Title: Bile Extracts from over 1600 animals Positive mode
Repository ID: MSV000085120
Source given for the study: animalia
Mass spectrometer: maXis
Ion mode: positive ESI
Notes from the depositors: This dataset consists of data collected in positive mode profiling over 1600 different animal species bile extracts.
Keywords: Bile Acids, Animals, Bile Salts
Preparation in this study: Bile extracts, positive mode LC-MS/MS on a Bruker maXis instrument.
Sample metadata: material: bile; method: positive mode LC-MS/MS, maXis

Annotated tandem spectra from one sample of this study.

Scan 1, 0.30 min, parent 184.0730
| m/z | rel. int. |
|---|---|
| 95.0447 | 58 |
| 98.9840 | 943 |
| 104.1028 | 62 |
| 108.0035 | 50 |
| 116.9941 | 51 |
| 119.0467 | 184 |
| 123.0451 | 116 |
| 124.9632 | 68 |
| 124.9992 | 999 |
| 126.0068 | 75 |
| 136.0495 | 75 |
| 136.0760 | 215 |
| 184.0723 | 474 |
[M]+ of C5H15NO4P: Phosphocholine, C[N+](C)(C)CCOP(=O)([O-])O.
Peak formulas, by exact mass: m/z 98.9840 H4O4P+ loss of C5H11N | m/z 124.9992 C2H6O4P+ loss of C3H9N | m/z 184.0723 C5H15NO4P+ precursor
Chance of each structure for C5H14NO4P [M]+: 91% Phosphocholine, C[N+](C)(C)CCOP(=O)([O-])O | 9% not listed

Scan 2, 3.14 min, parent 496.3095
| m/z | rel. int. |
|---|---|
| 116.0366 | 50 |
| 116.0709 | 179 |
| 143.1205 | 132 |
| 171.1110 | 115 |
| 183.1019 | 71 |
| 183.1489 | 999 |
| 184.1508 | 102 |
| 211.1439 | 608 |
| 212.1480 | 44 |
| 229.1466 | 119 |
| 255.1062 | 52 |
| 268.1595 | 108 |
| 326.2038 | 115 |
Likely formula C24H41N5O6 ([M+H]+, ion C24H42N5O6+). Likely class: Polypeptides.
Peak formulas, by exact mass: m/z 116.0709 C5H10NO2+ | m/z 183.1019 C10H15O3+ | m/z 183.1489 C10H19N2O+ | m/z 211.1439 C11H19N2O2+ | m/z 255.1062 C10H15N4O4+ | m/z 268.1595 C8H22N5O5+

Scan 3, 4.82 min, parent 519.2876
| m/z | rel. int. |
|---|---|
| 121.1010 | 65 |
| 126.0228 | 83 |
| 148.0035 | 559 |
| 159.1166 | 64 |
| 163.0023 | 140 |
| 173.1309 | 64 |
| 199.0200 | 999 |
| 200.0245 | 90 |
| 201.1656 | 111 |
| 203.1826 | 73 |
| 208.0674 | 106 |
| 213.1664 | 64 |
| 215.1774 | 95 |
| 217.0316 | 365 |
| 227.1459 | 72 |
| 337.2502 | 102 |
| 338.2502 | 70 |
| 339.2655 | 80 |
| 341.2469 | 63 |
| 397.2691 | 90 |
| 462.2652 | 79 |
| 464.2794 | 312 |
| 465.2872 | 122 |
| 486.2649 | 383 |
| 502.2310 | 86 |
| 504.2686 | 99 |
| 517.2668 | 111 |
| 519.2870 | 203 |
Likely formula C27H44O8 ([M+Na]+, ion C27H44NaO8+). Likely class: Steroids and steroid derivatives.
Peak formulas, by exact mass: m/z 121.1010 C9H13+ | m/z 159.1166 C12H15+ | m/z 199.0200 C6H8NaO6+ | m/z 465.2872 C26H41O7+ loss of CH3NaO | m/z 519.2870 C27H44NaO8+ precursor
Chance of each structure for C27H44O8 [M+Na]+: 44% Pregnanediol glucuronide, CC(O)C1CCC2C3CCC4CC(OC5OC(C(=O)O)C(O)C(O)C5O)CCC4(C)C3CCC12C | 4% CC1CC2CC(OC3OC(C(=O)O)C(O)C(O)C3O)CCC2(C)C2CCC3(C)C(CCC3(C)O)C12 | 52% not listed

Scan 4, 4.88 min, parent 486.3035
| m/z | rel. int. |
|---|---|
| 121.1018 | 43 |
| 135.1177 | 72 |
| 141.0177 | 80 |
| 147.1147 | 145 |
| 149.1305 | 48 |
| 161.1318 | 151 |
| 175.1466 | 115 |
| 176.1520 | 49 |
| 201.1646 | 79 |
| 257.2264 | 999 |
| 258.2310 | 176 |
Likely formula C25H40O8 ([M+NH4]+, ion C25H44NO8+). Likely class: Steroids and steroid derivatives.
Peak formulas, by exact mass: m/z 121.1018 C9H13+ | m/z 135.1177 C10H15+ | m/z 141.0177 C6H5O4+ | m/z 161.1318 C12H17+ | m/z 175.1466 C13H19+ | m/z 201.1646 C15H21+ | m/z 257.2264 C19H29+
Chance of each structure for C25H40O8 [M+NH4]+: 45% Androstanediol glucuronide, CC12CCC3C(CCC4CC(OC5OC(C(=O)O)C(O)C(O)C5O)CCC43C)C1CCC2O | 22% 3alpha-hydroxy-5alpha-androstane 17-O-(beta-glucuronate), CC12CCC(O)CC1CCC1C2CCC2(C)C(OC3OC(C(=O)O)C(O)C(O)C3O)CCC12 | 5% 3,17-Androstanediol glucuronide, CC12CCC3C(CCC4CC(OC(=O)C5OC(O)C(O)C(O)C5O)CCC43C)C1CCC2O | 4% CC12CCC(O)CC1CCC1C2CCC2(C)C(OC3C(O)OC(C(=O)O)C(O)C3O)CCC12 | 24% not listed

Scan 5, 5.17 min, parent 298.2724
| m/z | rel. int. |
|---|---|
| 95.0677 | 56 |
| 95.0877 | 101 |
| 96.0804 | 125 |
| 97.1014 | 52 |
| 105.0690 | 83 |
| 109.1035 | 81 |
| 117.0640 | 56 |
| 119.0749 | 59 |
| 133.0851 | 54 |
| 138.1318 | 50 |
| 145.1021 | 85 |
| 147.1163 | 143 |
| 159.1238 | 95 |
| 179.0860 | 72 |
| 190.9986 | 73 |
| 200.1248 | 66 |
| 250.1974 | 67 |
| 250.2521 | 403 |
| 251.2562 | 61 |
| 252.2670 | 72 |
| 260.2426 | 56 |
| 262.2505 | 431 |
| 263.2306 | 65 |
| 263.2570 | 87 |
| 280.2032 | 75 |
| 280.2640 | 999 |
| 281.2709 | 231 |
Likely formula C18H35NO2 ([M+H]+, ion C18H36NO2+).
Peak formulas, by exact mass: m/z 96.0804 C6H10N+ | m/z 97.1014 C7H13+ | m/z 105.0690 C8H9+ loss of C10H27NO2 | m/z 145.1021 C11H13+ loss of C7H23NO2 | m/z 147.1163 C11H15+ loss of C7H21NO2 | m/z 250.2521 C17H32N+ loss of CH4O2 | m/z 252.2670 C17H34N+ loss of CH2O2 | m/z 262.2505 C18H32N+ loss of 2 H2O | m/z 280.2640 C18H34NO+ loss of H2O

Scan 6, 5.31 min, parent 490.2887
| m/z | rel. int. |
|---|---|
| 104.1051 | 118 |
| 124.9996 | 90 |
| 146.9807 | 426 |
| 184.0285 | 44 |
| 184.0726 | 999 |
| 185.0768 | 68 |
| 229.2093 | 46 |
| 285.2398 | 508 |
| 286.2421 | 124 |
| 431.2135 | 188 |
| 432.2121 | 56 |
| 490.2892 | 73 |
The ion is C22H46NNaO7P+. Likely class: Glycerophospholipids.
Peak formulas, by exact mass: m/z 146.9807 C2H5NaO4P+ | m/z 285.2398 C17H33O3+ | m/z 431.2135 C19H37NaO7P+ loss of C3H9N | m/z 432.2121 C18H36NNaO7P+ loss of C4H10 | m/z 490.2892 C22H46NNaO7P+ precursor

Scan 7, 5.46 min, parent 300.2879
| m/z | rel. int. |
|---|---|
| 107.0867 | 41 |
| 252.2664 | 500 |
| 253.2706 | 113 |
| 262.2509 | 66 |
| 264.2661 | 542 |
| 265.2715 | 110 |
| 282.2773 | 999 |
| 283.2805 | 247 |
C18H37NO2, seen as [M+H]+: SPB 18:1;O2. Belongs to sphingoid base.
Peak formulas, by exact mass: m/z 107.0867 C8H11+ loss of C10H27NO2 | m/z 252.2664 C17H34N+ loss of CH4O2 | m/z 264.2661 C18H34N+ loss of 2 H2O | m/z 282.2773 C18H36NO+ loss of H2O

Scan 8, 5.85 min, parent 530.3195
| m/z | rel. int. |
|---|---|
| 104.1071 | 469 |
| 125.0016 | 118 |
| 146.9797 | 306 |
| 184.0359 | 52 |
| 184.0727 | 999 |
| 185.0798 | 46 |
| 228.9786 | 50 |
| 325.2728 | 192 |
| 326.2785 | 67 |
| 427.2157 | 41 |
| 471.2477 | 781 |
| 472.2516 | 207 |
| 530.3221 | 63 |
The ion is C25H50NNaO7P+. Likely class: Glycerophospholipids.
Peak formulas, by exact mass: m/z 104.1071 C5H14NO+ | m/z 471.2477 C22H41NaO7P+ loss of C3H9N | m/z 530.3221 C25H50NNaO7P+ precursor

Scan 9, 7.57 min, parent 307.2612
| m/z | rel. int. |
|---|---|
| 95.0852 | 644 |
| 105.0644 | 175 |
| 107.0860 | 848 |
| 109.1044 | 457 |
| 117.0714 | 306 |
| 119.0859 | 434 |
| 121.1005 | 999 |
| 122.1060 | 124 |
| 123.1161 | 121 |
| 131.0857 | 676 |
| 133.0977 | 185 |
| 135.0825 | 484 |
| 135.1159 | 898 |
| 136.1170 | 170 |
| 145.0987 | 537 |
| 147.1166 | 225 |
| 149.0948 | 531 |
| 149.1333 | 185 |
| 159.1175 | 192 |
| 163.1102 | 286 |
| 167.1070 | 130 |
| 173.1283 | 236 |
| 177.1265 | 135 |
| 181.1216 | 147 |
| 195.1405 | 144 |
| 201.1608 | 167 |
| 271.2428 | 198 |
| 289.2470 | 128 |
The ion is C20H35O2+.
Peak formulas, by exact mass: m/z 95.0852 C7H11+ | m/z 107.0860 C8H11+ | m/z 117.0714 C9H9+ loss of C11H26O2 | m/z 119.0859 C9H11+ loss of C11H24O2 | m/z 121.1005 C9H13+ loss of C11H22O2 | m/z 123.1161 C9H15+ loss of C11H20O2 | m/z 131.0857 C10H11+ loss of C10H24O2 | m/z 135.1159 C10H15+ loss of C10H20O2 | m/z 147.1166 C11H15+ loss of C9H20O2 | m/z 149.0948 C10H13O+ loss of C10H22O | m/z 149.1333 C11H17+ loss of C9H18O2 | m/z 159.1175 C12H15+ loss of C8H20O2 | m/z 163.1102 C11H15O+ loss of C9H20O | m/z 167.1070 C10H15O2+ loss of C10H20 | m/z 177.1265 C12H17O+ loss of C8H18O | m/z 181.1216 C11H17O2+ loss of C9H18 | m/z 271.2428 C20H31+ loss of 2 H2O

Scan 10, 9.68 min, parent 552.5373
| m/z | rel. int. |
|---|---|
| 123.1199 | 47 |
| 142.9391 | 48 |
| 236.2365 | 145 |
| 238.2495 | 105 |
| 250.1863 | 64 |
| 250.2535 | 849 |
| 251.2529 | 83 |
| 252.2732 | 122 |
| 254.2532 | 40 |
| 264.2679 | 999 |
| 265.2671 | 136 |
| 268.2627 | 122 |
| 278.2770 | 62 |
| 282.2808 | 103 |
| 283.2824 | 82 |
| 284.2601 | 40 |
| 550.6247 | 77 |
Likely formula C35H69NO3 ([M+H]+, ion C35H70NO3+).
Peak formulas, by exact mass: m/z 236.2365 C16H30N+ | m/z 250.2535 C17H32N+ | m/z 264.2679 C18H34N+ | m/z 268.2627 C17H34NO+ | m/z 282.2808 C18H36NO+ | m/z 284.2601 C17H34NO2+

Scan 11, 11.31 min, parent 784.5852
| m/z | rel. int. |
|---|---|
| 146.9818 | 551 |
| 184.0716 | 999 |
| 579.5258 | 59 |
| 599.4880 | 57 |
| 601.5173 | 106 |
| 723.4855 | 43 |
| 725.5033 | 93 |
Lipid PC 36:3 (C44H82NO8P, [M+H]+); chains and positions are not fixed.
Peak formulas, by exact mass: m/z 184.0716 C5H15NO4P+ | m/z 601.5173 C39H69O4+ loss of C5H14NO4P | m/z 725.5033 C41H74O8P+ loss of C3H9N

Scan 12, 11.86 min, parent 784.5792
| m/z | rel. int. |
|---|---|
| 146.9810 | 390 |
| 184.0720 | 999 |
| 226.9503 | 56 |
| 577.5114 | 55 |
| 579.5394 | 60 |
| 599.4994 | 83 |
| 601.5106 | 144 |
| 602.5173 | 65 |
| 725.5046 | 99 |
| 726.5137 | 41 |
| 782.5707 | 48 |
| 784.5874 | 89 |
The ion is C44H83NO8P+. Likely class: Glycerophospholipids.
Peak formulas, by exact mass: m/z 184.0720 C5H15NO4P+ | m/z 579.5394 C37H71O4+ | m/z 599.4994 C39H67O4+ loss of C5H16NO4P | m/z 725.5046 C41H74O8P+ loss of C3H9N | m/z 784.5874 C44H83NO8P+ precursor
